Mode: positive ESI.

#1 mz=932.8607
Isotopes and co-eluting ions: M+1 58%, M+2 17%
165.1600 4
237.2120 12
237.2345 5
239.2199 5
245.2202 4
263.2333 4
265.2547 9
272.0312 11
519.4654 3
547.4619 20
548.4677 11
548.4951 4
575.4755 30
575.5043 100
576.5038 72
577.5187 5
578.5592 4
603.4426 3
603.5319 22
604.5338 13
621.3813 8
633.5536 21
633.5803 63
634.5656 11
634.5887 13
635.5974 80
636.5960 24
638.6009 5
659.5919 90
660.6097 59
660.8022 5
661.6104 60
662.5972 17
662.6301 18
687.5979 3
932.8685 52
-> Ion formula C59H114NO6+; adduct and structure open. Likely class: Glycerolipids. RT 611 s. Collision energy 20.
Peak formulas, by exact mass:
- 932.8685 precursor
- 661.6104 C43H81O4+
- 660.6097 C39H82NO6+
- 636.5960 C40H78NO4+
- 635.5974 C41H79O4+
- 633.5803 C41H77O4+
- 604.5338 C38H70NO4+
- 603.5319 C39H71O4+
- 577.5187 C37H69O4+
- 575.5043 C37H67O4+
- 548.4677 C34H62NO4+
- 547.4619 C34H61NO4+•

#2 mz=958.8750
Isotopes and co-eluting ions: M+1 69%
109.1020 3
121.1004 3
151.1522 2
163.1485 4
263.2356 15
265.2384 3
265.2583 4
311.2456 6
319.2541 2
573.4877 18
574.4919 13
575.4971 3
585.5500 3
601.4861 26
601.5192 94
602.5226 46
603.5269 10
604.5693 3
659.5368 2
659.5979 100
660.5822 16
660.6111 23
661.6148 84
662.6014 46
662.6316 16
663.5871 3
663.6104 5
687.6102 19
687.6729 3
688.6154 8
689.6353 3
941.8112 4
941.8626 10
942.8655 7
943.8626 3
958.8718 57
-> Formula only (level 4): ion C61H116NO6+; adduct uncertain. RT 611 s. Collision energy 20.
Peak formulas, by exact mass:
- 958.8718 precursor
- 661.6148 C43H81O4+
- 660.6111 C39H82NO6+
- 659.5979 C43H79O4+
- 601.5192 C39H69O4+
- 574.4919 C37H66O4+•
- 573.4877 C37H65O4+
- 263.2356 C18H31O+

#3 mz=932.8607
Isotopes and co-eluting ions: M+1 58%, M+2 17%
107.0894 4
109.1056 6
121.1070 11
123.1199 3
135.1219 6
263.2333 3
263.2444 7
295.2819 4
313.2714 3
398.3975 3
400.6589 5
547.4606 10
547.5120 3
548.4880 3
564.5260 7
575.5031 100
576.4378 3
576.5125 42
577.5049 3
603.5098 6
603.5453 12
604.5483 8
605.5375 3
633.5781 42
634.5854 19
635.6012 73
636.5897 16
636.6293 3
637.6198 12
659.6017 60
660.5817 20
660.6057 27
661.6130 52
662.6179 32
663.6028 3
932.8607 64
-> triacylglycerol; TG 56:2; C59H110O6; [M+NH4]+. Sum composition; the individual chains are not resolved. RT 611 s. Collision energy 20.
Peak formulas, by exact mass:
- 932.8607 precursor
- 661.6130 C43H81O4+
- 659.6017 C43H79O4+
- 636.5897 C40H78NO4+
- 635.6012 C41H79O4+
- 633.5781 C41H77O4+
- 604.5483 C35H74NO6+
- 576.5125 C37H68O4+•
- 575.5031 C37H67O4+
- 547.4606 C34H61NO4+•

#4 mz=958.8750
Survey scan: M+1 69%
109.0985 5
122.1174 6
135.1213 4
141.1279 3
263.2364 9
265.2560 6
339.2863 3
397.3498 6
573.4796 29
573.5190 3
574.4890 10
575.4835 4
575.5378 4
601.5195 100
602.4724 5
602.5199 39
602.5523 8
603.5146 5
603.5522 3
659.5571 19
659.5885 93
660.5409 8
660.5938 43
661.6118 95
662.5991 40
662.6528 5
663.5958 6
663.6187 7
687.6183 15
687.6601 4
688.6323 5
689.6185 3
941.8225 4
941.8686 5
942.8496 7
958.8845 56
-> Ion formula C61H116NO6+; adduct and structure open. Likely class: Glycerolipids. RT 611 s. Collision energy 20.
Peak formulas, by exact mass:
- 958.8845 precursor
- 942.8496 C60H112NO6+ loss of CH4
- 687.6183 C44H81NO4+•
- 663.5958 C42H79O5+
- 661.6118 C43H81O4+
- 659.5885 C42H77NO4+•
- 659.5571 C42H75O5+
- 602.5523 C39H72NO3+
- 601.5195 C39H69O4+
- 263.2364 C18H31O+

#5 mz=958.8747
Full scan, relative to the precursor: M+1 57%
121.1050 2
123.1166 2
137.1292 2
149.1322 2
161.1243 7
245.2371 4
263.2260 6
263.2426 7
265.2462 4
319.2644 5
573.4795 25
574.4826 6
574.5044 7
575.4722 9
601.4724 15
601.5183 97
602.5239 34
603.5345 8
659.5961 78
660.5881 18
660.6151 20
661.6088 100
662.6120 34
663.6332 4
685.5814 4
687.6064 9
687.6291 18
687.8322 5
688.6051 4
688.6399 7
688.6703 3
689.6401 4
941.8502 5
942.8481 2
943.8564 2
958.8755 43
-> Ion formula C61H116NO6+; adduct and structure open. Likely class: Glycerolipids. RT 612 s. Collision energy 20.
Peak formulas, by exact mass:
- 958.8755 precursor
- 941.8502 C61H113O6+ loss of NH3
- 687.6291 C45H83O4+
- 663.6332 C43H83O4+
- 661.6088 C43H81O4+
- 660.6151 C39H82NO6+
- 660.5881 C42H78NO4+
- 659.5961 C43H79O4+
- 603.5345 C39H71O4+
- 601.5183 C39H69O4+
- 574.5044 C33H68NO6+
- 319.2644 C21H35O2+

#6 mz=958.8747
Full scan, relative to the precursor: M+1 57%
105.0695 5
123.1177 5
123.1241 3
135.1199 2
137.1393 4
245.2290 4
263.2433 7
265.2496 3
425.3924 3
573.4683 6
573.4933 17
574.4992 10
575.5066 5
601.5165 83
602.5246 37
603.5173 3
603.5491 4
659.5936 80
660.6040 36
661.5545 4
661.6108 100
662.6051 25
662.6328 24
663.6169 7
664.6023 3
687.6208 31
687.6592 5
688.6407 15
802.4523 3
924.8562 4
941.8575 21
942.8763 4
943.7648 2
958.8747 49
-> Ion formula C61H116NO6+; adduct and structure open. RT 612 s. Collision energy 20.
Peak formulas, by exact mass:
- 958.8747 precursor
- 941.8575 C61H113O6+ loss of NH3
- 688.6407 C41H86NO6+
- 662.6051 C42H80NO4+
- 661.6108 C43H81O4+
- 660.6040 C43H80O4+•
- 659.5936 C43H79O4+
- 602.5246 C39H70O4+•
- 601.5165 C39H69O4+
- 575.5066 C37H67O4+
- 574.4992 C37H66O4+•
- 105.0695 C8H9+

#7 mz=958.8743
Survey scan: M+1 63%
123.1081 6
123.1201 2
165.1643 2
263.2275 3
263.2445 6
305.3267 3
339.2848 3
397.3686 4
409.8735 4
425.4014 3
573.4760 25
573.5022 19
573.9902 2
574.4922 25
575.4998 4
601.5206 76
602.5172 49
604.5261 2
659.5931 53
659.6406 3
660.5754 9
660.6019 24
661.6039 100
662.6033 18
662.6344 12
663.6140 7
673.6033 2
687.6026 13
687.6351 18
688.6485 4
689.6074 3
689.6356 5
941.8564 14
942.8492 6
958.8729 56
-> Ion formula C61H116NO6+; adduct and structure open. RT 612 s. Collision energy 20.
Peak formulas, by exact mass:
- 958.8729 precursor
- 942.8492 C60H112NO6+ loss of CH4
- 941.8564 C61H113O6+ loss of NH3
- 688.6485 C41H86NO6+
- 661.6039 C42H79NO4+•
- 660.6019 C43H80O4+•
- 659.5931 C43H79O4+
- 602.5172 C38H68NO4+
- 601.5206 C39H69O4+
- 574.4922 C37H66O4+•
- 573.4760 C36H63NO4+•

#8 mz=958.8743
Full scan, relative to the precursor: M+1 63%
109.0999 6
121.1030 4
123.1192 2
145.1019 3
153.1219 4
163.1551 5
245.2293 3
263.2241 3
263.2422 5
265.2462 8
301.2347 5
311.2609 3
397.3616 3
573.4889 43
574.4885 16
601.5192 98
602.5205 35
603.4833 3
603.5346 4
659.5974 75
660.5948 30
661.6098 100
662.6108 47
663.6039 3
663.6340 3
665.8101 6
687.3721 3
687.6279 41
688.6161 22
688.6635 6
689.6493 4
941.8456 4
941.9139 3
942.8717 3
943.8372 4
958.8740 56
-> Ion formula C61H116NO6+; adduct and structure open. Likely class: Glycerolipids. RT 613 s. Collision energy 20.
Peak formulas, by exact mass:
- 958.8740 precursor
- 688.6635 C45H86NO3+
- 687.6279 C45H83O4+
- 661.6098 C43H81O4+
- 660.5948 C42H78NO4+
- 659.5974 C43H79O4+
- 603.5346 C39H71O4+
- 601.5192 C39H69O4+
- 573.4889 C37H65O4+

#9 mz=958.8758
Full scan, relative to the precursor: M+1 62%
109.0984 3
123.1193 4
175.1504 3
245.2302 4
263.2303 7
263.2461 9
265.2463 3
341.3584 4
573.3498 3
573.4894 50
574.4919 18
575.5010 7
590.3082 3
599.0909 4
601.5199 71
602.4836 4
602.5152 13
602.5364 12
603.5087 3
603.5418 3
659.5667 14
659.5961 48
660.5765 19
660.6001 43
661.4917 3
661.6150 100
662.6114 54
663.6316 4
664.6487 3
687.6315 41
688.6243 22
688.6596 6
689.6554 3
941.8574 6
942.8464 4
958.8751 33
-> Ion formula C61H116NO6+; adduct and structure open. Likely class: Glycerolipids. RT 613 s. Collision energy 20.
Peak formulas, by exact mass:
- 958.8751 precursor
- 941.8574 C61H113O6+ loss of NH3
- 688.6596 C45H86NO3+
- 688.6243 C44H82NO4+
- 687.6315 C45H83O4+
- 662.6114 C42H80NO4+
- 661.6150 C43H81O4+
- 659.5961 C43H79O4+
- 602.5364 C35H72NO6+
- 602.5152 C38H68NO4+
- 601.5199 C39H69O4+
- 575.5010 C37H67O4+
- 573.4894 C37H65O4+

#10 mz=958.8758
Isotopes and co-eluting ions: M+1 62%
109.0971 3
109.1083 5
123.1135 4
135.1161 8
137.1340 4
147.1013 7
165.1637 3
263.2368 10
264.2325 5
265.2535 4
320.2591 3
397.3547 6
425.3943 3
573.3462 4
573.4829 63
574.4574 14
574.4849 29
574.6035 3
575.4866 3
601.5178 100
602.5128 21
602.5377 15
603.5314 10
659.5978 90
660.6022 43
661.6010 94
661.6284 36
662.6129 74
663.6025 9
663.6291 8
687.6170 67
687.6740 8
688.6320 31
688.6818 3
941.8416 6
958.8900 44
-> Ion formula C61H116NO6+; adduct and structure open. RT 613 s. Collision energy 20.
Peak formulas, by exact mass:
- 958.8900 precursor
- 688.6320 C45H84O4+•
- 687.6170 C44H81NO4+•
- 663.6291 C43H83O4+
- 661.6010 C42H79NO4+•
- 659.5978 C43H79O4+
- 603.5314 C39H71O4+
- 602.5377 C35H72NO6+
- 602.5128 C38H68NO4+
- 601.5178 C39H69O4+
- 574.4574 C36H62O5+•
- 265.2535 C18H33O+
- 264.2325 C17H30NO+
- 263.2368 C18H31O+
- 147.1013 C7H15O3+

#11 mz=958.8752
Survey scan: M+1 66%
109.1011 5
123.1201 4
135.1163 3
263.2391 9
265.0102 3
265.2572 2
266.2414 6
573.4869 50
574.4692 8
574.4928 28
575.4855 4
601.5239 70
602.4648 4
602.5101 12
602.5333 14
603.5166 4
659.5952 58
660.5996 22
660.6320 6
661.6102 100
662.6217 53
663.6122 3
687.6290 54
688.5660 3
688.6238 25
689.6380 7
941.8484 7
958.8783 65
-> Ion formula C61H116NO6+; adduct and structure open. Likely class: Glycerolipids. RT 614 s. Collision energy 20.
Peak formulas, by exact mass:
- 958.8783 precursor
- 941.8484 C61H113O6+ loss of NH3
- 688.6238 C44H82NO4+
- 687.6290 C45H83O4+
- 661.6102 C43H81O4+
- 660.6320 C43H82NO3+
- 659.5952 C43H79O4+
- 602.5333 C35H72NO6+
- 574.4928 C37H66O4+•
- 573.4869 C37H65O4+
- 109.1011 C8H13+

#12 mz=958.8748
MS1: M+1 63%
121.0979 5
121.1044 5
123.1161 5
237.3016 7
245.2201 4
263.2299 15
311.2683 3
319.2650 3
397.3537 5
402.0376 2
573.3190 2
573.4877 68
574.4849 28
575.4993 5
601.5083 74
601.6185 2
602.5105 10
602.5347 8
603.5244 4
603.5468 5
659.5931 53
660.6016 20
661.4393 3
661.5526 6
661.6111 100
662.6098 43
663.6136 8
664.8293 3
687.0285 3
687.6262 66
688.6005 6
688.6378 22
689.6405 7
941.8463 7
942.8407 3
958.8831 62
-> Ion formula C61H116NO6+; adduct and structure open. RT 614 s. Collision energy 20.
Peak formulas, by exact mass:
- 958.8831 precursor
- 688.6378 C45H84O4+•
- 687.6262 C45H83O4+
- 662.6098 C42H80NO4+
- 661.6111 C43H81O4+
- 660.6016 C43H80O4+•
- 659.5931 C43H79O4+
- 602.5347 C35H72NO6+
- 601.5083 C38H67NO4+•
- 574.4849 C36H64NO4+
- 573.4877 C37H65O4+

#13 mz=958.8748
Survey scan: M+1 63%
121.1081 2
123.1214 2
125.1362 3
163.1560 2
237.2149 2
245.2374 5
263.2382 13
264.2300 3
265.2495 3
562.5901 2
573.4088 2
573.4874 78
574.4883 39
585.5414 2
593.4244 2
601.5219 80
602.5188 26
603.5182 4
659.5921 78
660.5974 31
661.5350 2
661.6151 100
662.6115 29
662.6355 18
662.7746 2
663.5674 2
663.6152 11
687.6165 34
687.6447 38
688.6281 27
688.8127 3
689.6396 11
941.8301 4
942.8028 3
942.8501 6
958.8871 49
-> Ion formula C61H116NO6+; adduct and structure open. RT 614 s. Collision energy 20.
Peak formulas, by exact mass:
- 958.8871 precursor
- 942.8501 C60H112NO6+ loss of CH4
- 688.6281 C44H82NO4+
- 687.6165 C44H81NO4+•
- 662.6115 C42H80NO4+
- 661.6151 C43H81O4+
- 601.5219 C39H69O4+
- 573.4874 C37H65O4+
- 263.2382 C18H31O+

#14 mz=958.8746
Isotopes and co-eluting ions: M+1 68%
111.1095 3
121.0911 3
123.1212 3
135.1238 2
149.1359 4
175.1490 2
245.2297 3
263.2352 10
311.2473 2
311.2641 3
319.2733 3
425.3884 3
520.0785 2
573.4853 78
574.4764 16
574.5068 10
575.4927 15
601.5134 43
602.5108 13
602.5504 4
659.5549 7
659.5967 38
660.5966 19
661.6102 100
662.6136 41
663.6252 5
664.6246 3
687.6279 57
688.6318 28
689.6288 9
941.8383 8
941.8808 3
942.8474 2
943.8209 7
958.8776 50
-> triacylglycerol; TG 58:3; C61H112O6; [M+NH4]+. Only the total of carbons and double bonds is known. RT 615 s. Collision energy 20.
Peak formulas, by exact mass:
- 958.8776 precursor
- 687.6279 C45H83O4+
- 663.6252 C43H83O4+
- 661.6102 C43H81O4+
- 660.5966 C42H78NO4+
- 659.5967 C43H79O4+
- 602.5108 C38H68NO4+
- 574.5068 C33H68NO6+
- 573.4853 C37H65O4+
- 263.2352 C18H31O+

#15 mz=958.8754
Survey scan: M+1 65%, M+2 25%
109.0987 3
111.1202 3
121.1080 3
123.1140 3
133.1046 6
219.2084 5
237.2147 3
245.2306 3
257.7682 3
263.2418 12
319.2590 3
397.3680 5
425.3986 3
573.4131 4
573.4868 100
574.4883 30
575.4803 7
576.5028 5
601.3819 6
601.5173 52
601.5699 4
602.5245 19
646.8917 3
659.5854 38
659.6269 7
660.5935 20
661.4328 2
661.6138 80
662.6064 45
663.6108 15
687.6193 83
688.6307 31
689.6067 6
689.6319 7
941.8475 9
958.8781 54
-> Ion formula C61H116NO6+; adduct and structure open. RT 615 s. Collision energy 20.
Peak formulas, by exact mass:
- 958.8781 precursor
- 941.8475 C61H113O6+ loss of NH3
- 689.6067 C44H81O5+
- 687.6193 C44H81NO4+•
- 662.6064 C42H80NO4+
- 661.6138 C43H81O4+
- 660.5935 C42H78NO4+
- 659.5854 C42H77NO4+•
- 602.5245 C39H70O4+•
- 601.5173 C39H69O4+
- 573.4868 C37H65O4+
- 397.3680 C25H49O3+

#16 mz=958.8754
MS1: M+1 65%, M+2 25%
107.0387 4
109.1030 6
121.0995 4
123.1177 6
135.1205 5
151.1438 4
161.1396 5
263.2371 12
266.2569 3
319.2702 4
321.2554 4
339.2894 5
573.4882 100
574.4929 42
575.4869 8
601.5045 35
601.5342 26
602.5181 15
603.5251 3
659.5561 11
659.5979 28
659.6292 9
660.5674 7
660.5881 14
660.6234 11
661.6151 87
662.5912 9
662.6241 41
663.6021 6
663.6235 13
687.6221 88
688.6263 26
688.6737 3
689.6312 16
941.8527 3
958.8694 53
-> Level 4: C61H116NO6+. RT 615 s. Collision energy 20.
Peak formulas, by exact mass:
- 958.8694 precursor
- 689.6312 C44H83NO4+•
- 661.6151 C43H81O4+
- 660.5881 C42H78NO4+
- 659.5979 C43H79O4+
- 602.5181 C38H68NO4+
- 601.5045 C38H67NO4+•
- 573.4882 C37H65O4+
- 339.2894 C21H39O3+
- 263.2371 C18H31O+

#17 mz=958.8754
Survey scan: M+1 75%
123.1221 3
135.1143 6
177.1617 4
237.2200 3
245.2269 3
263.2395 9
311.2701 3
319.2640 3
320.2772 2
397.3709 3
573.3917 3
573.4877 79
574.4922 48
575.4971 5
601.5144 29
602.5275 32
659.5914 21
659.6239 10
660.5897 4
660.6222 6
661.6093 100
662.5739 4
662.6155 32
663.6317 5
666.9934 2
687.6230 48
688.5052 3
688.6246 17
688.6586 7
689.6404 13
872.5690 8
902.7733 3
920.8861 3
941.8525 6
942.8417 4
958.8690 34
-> [M+NH4]+ of TG 58:3, C61H112O6 (rule-based lipid annotation). Sum composition; the individual chains are not resolved. RT 616 s. Collision energy 20.
Peak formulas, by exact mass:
- 958.8690 precursor
- 941.8525 C61H113O6+ loss of NH3
- 689.6404 C45H85O4+
- 688.6586 C45H86NO3+
- 663.6317 C43H83O4+
- 662.5739 C41H76NO5+
- 661.6093 C43H81O4+
- 660.5897 C42H78NO4+
- 659.6239 C43H81NO3+•
- 602.5275 C39H70O4+•
- 574.4922 C37H66O4+•
- 573.4877 C37H65O4+

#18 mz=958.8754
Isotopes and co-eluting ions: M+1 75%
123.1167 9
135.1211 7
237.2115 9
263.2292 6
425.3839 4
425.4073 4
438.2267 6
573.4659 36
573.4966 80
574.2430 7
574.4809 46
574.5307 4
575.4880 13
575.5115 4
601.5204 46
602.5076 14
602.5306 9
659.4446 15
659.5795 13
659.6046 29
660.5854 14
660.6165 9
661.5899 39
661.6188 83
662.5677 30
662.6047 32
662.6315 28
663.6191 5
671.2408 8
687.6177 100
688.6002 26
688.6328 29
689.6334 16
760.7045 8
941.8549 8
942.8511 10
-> Ion formula C61H116NO6+; adduct and structure open. RT 616 s. Collision energy 20.
Peak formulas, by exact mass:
- 942.8511 C60H112NO6+ loss of CH4
- 941.8549 C61H113O6+ loss of NH3
- 689.6334 C44H83NO4+•
- 688.6328 C45H84O4+•
- 688.6002 C44H80O5+•
- 687.6177 C44H81NO4+•
- 662.6047 C42H80NO4+
- 662.5677 C41H76NO5+
- 660.6165 C39H82NO6+
- 601.5204 C39H69O4+
- 575.4880 C36H65NO4+•
- 574.4809 C36H64NO4+

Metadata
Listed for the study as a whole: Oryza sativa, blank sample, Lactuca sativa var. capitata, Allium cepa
Mass spectrometer: Waters Xevo G2 Q-Tof
This injection: organism: Persea americana; tissue: fruit storage parenchyma(fruit flesh)
Dataset: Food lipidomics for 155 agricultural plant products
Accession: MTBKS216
